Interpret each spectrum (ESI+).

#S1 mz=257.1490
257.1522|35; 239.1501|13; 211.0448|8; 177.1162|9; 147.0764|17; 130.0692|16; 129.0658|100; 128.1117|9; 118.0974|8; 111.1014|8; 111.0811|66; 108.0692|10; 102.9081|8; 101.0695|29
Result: C12H21N2O4+; most likely C12H20N2O4 as [M+H]+. No structure assigned. Likely class: Carboxylic acids and derivatives. Confidence 0.93. Eluted at 177 s.
Candidates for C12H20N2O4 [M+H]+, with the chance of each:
N(2)-[(2E)-3-methylhex-2-enoyl]-glutamine, CCCC(C)=CC(=O)NC(CCC(N)=O)C(=O)O 0.30
other 0.70
Peak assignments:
m/z 101.0695 C4H9N2O+
m/z 111.0811 C7H11O+
m/z 129.0658 C5H9N2O2+
m/z 147.0764 C5H11N2O3+
m/z 257.1522 precursor

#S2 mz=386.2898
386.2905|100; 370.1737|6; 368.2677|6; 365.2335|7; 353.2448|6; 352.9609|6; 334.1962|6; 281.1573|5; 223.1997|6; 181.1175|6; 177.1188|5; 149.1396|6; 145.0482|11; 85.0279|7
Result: acylcarnitine; CAR 14:1;O; C21H39NO5; [M+H]+. Only the carbons, unsaturation and extra oxygens of the chain are known. Eluted at 292 s.
Peak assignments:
m/z 85.0279 C4H5O2+
m/z 145.0482 C6H9O4+
m/z 386.2905 precursor

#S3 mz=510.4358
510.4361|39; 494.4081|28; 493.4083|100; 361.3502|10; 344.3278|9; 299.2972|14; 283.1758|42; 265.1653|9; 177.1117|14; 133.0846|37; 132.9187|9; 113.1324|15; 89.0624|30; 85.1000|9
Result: The ion is C27H60NO7+. Likely class: Organooxygen compounds. Confidence 0.99. Eluted at 475 s.
Peak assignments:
m/z 85.1000 C6H13+
m/z 113.1324 C8H17+
m/z 265.1653 C12H25O6+
m/z 283.1758 C12H27O7+
m/z 493.4083 C27H57O7+ (loss of NH3)
m/z 494.4081 C26H56NO7+ (loss of CH4)
m/z 510.4361 precursor

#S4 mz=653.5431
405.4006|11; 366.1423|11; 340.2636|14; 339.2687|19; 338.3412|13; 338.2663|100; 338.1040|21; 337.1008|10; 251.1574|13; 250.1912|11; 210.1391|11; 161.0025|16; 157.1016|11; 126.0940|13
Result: C36H74N2NaO6+; most likely C18H37NO3 as [2M+Na]+. No structure assigned. Another ion of the same compound would help confirm this. Confidence 0.92. Eluted at 368 s.
Peak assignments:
m/z 157.1016 C12H13+
m/z 338.3412 C22H44NO+

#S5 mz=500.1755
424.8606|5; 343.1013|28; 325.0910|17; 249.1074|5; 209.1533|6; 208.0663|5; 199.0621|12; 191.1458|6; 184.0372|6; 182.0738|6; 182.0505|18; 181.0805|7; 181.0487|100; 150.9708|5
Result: C22H30NO12+; most likely C22H26O12 as [M+NH4]+. No structure assigned. Confidence 0.90. Eluted at 179 s.
Candidates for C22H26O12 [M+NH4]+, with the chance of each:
4-Hydroxy-2-methoxyphenol 1-O-(6-O-syringoyl)glucoside, COc1cc(O)ccc1OC1OC(COC(=O)c2cc(OC)c(O)c(OC)c2)C(O)C(O)C1O 0.23
COc1cc(OC2OC(COC(=O)c3cc(OC)c(O)c(OC)c3)C(O)C(O)C2O)ccc1O 0.12
other 0.65
Peak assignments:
m/z 181.0487 C9H9O4+
m/z 209.1533 C13H21O2+
m/z 325.0910 C15H17O8+
m/z 343.1013 C15H19O9+

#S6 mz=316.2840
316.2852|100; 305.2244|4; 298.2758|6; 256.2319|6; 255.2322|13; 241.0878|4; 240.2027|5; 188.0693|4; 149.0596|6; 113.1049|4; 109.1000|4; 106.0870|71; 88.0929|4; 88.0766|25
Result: C18H38NO3+; most likely C18H37NO3 as [M+H]+. No structure assigned. Confidence 0.98. Eluted at 367 s.
Candidates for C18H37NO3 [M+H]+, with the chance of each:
N,N-bis(2-hydroxyethyl)tetradecanamide, CCCCCCCCCCCCCC(=O)N(CCO)CCO 0.48
other 0.52
Peak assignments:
m/z 88.0766 C4H10NO+
m/z 106.0870 C4H12NO2+
m/z 109.1000 C8H13+
m/z 255.2322 C16H31O2+ (loss of C2H7NO)
m/z 298.2758 C18H36NO2+ (loss of H2O)
m/z 316.2852 precursor

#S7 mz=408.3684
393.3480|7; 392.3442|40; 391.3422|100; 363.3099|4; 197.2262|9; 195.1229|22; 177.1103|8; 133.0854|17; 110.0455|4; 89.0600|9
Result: C22H50NO5+; most likely C22H46O5 as [M+NH4]+. No structure assigned. Confidence 0.95. Eluted at 458 s.
Candidates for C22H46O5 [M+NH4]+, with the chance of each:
2-[2-[2-(2-tetradecoxyethoxy)ethoxy]ethoxy]ethanol, CCCCCCCCCCCCCCOCCOCCOCCOCCO 0.45
CCCCCCCCCCC(C)CCOCCOCCOCCOCCO (in silico) 0.03
other 0.52
Peak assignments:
m/z 195.1229 C8H19O5+
m/z 197.2262 C14H29+
m/z 363.3099 C20H43O5+ (loss of C2H7N)
m/z 391.3422 C22H47O5+ (loss of NH3)

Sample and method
Species: Homo sapiens
Instrument: maXis
Study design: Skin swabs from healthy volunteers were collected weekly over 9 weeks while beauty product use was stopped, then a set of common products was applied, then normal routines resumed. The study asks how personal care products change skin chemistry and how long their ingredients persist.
Time: week 9
Clinical group: healthy
Treatment: personal products resumed
Material: skin swab, Armpit
Method: C18 positive ESI, maXis Q-TOF
Study: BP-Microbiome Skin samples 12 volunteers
